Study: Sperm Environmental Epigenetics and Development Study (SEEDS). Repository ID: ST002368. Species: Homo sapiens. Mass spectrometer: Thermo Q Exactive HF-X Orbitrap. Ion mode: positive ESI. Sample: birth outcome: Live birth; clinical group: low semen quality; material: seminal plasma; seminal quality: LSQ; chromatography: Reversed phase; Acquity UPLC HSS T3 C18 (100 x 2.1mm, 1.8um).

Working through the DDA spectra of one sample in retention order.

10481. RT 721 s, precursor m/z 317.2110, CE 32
317.2115 Th, 100 precursor
299.2008 Th, 78 C20H27O2+ loss of H2O
281.1901 Th, 33 C20H25O+ loss of 2 H2O
245.1902 Th, 26 C17H25O+ loss of C3H4O2
271.2065 Th, 25 C19H27O+ loss of CH2O2
201.1280 Th, 23 C14H17O+
227.1790 Th, 21 C17H23+ loss of C3H6O3
273.1854 Th, 20 C18H25O2+ loss of C2H4O
145.1023 Th, 18 C11H13+
229.1970 Th, 18
Identity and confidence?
Ion formula C20H29O3+; adduct and structure open.

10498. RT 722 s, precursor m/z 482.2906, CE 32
482.2908 Th, 100 precursor
382.2014 Th, 25 C23H28NO4+
210.1277 Th, 9 C15H16N+
256.1331 Th, 7 C16H18NO2+
336.1949 Th, 7
164.0712 Th, 7 C9H10NO2+
107.0732 Th, 6 C7H9N+•
255.1243 Th, 6
118.0655 Th, 5 C8H8N+
472.7948 Th, 5
Annotation?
Ion formula C29H40NO5+; adduct and structure open.

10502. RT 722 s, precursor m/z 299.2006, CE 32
299.2006 Th, 100 precursor
239.1802 Th, 32 C18H23+ loss of C2H4O2
169.1013 Th, 19 C13H13+
281.1901 Th, 13 C20H25O+ loss of H2O
129.0702 Th, 13 C10H9+
183.1168 Th, 13 C14H15+
253.1958 Th, 12 C19H25+ loss of CH2O2
155.0856 Th, 11 C12H11+
197.1325 Th, 7 C15H17+
237.1634 Th, 6 C18H21+ loss of C2H6O2
Annotation?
Ion formula C20H27O2+; adduct and structure open.

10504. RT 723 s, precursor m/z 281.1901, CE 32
281.1902 Th, 100 precursor
225.1270 Th, 13 C16H17O+ loss of C4H8
263.1796 Th, 12 C20H23+ loss of H2O
237.1638 Th, 10 C18H21+ loss of C2H4O
253.1983 Th, 8
169.1013 Th, 8 C13H13+
197.1330 Th, 8 C15H17+ loss of C5H8O
155.0861 Th, 7 C12H11+
167.0858 Th, 7 C13H11+
239.1847 Th, 7
What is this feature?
Ion formula C20H25O+; adduct and structure open.

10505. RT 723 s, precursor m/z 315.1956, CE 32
315.1968 Th, 100 precursor
297.1849 Th, 37 C20H25O2+ loss of H2O
185.0961 Th, 16 C13H13O+
231.1398 Th, 14
213.1284 Th, 10 C15H17O+
255.1773 Th, 10
279.1749 Th, 9 C20H23O+ loss of 2 H2O
157.1020 Th, 7 C12H13+
301.0620 Th, 7
269.1903 Th, 7 C19H25O+ loss of CH2O2
Best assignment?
Ion formula C20H27O3+; adduct and structure open.
Chance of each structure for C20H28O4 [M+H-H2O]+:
PGB3 (LMFA03010141), CCC=CCC(O)C=CC1=C(CC=CCCCC(=O)O)C(=O)CC1: 15%
something else: 85%
